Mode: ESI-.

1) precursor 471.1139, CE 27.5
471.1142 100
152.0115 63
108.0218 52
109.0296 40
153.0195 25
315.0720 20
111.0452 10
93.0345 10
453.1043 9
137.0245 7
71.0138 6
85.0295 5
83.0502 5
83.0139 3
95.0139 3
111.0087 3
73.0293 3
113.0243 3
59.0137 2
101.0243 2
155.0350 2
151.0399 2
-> Ion C20H23O13-, likely [M-H]- of C20H24O13; structure open. Confidence 0.99.
Peaks:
- 71.0138 = C3H3O2-
- 73.0293 = C3H5O2-
- 83.0139 = C4H3O2-
- 83.0502 = C5H7O-
- 85.0295 = C4H5O2-
- 93.0345 = C6H5O-
- 95.0139 = C5H3O2-
- 108.0218 = C6H4O2-•
- 109.0296 = C6H5O2-
- 111.0087 = C5H3O3-
- 111.0452 = C6H7O2-
- 113.0243 = C5H5O3-
- 137.0245 = C7H5O3-
- 152.0115 = C7H4O4-•
- 153.0195 = C7H5O4-
- 315.0720 = C13H15O9- (loss of C7H8O4)
- 453.1043 = C20H21O12- (loss of H2O)
- 471.1142 = C20H23O13- (precursor)

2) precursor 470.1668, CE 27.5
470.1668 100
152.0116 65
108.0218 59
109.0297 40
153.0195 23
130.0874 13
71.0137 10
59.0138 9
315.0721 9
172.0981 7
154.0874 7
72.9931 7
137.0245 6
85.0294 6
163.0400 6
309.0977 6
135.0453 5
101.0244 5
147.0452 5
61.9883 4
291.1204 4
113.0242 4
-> Best ion formula, uncertain: C21H28NO11-. Confidence 0.75.
Peaks:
- 59.0138 = C2H3O2-
- 71.0137 = C3H3O2-
- 72.9931 = C2HO3-
- 85.0294 = C4H5O2-
- 101.0244 = C4H5O3-
- 108.0218 = C6H4O2-•
- 109.0297 = C6H5O2-
- 113.0242 = C5H5O3-
- 130.0874 = C6H12NO2-
- 135.0453 = C8H7O2-
- 137.0245 = C7H5O3-
- 147.0452 = C9H7O2-
- 152.0116 = C7H4O4-•
- 153.0195 = C7H5O4-
- 154.0874 = C8H12NO2-
- 163.0400 = C9H7O3-
- 172.0981 = C8H14NO3-
- 315.0721 = C13H15O9- (loss of C8H13NO2)
- 470.1668 = C21H28NO11- (precursor)

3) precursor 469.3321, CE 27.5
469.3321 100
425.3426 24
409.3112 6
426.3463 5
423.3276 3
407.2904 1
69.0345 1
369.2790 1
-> Composition C30H45O4-; not identified further. Class: Prenol lipids. Confidence 1.00.
Peaks:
- 409.3112 = C28H41O2- (loss of C2H4O2)
- 423.3276 = C29H43O2- (loss of CH2O2)
- 425.3426 = C29H45O2- (loss of CO2)
- 469.3321 = C30H45O4- (precursor)

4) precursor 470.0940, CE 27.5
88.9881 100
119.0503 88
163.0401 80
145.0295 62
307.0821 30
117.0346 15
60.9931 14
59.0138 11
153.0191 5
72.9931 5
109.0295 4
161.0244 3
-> Best ion formula, uncertain: C19H20NO13-. Confidence 0.59.
Peaks:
- 59.0138 = C2H3O2-
- 60.9931 = CHO3-
- 72.9931 = C2HO3-
- 88.9881 = C2HO4-
- 117.0346 = C8H5O-
- 119.0503 = C8H7O-
- 145.0295 = C9H5O2-
- 153.0191 = C7H5O4-
- 163.0401 = C9H7O3-
- 307.0821 = C15H15O7- (loss of C4H5NO6)

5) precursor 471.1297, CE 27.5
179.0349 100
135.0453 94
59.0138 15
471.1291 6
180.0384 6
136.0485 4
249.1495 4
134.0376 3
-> Ion C24H23O10-, likely [M-H]- of C24H24O10; structure open. Class: Cinnamic acids and derivatives. Confidence 0.98.
Peaks:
- 59.0138 = C2H3O2-
- 135.0453 = C8H7O2-
- 179.0349 = C9H7O4-
- 471.1291 = C24H23O10- (precursor)

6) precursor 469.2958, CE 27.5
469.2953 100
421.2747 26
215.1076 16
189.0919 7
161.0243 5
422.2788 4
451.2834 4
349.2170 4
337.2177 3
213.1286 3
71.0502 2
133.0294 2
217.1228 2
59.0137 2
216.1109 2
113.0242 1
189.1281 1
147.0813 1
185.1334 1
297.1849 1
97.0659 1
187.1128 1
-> Ion C29H41O5-, likely [M-H]- of C29H42O5; structure open. Confidence 0.97.
Peaks:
- 59.0137 = C2H3O2-
- 71.0502 = C4H7O-
- 113.0242 = C5H5O3-
- 133.0294 = C8H5O2-
- 147.0813 = C10H11O-
- 161.0243 = C9H5O3-
- 185.1334 = C14H17-
- 189.0919 = C12H13O2-
- 189.1281 = C13H17O-
- 213.1286 = C15H17O-
- 215.1076 = C14H15O2-
- 337.2177 = C23H29O2- (loss of C6H12O3)
- 421.2747 = C28H37O3- (loss of CH4O2)
- 469.2953 = C29H41O5- (precursor)

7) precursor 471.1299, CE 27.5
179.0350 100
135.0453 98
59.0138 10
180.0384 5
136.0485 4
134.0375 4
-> Ion C24H23O10-, likely [M-H]- of C24H24O10; structure open. Confidence 0.98.
Peaks:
- 59.0138 = C2H3O2-
- 135.0453 = C8H7O2-
- 179.0350 = C9H7O4-

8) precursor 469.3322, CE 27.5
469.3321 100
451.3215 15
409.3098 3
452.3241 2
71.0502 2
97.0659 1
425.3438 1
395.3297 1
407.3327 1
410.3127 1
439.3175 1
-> Composition C30H45O4-; not identified further. Class: Prenol lipids. Confidence 1.00.
Peaks:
- 71.0502 = C4H7O-
- 97.0659 = C6H9O-
- 425.3438 = C29H45O2- (loss of CO2)
- 451.3215 = C30H43O3- (loss of H2O)
- 469.3321 = C30H45O4- (precursor)

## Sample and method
Source given for the study: Perilla frutescens
MS platform: Q Exactive
Title: Reference metabolome of Perilla frutescens, several tissues, redundant spectra removed
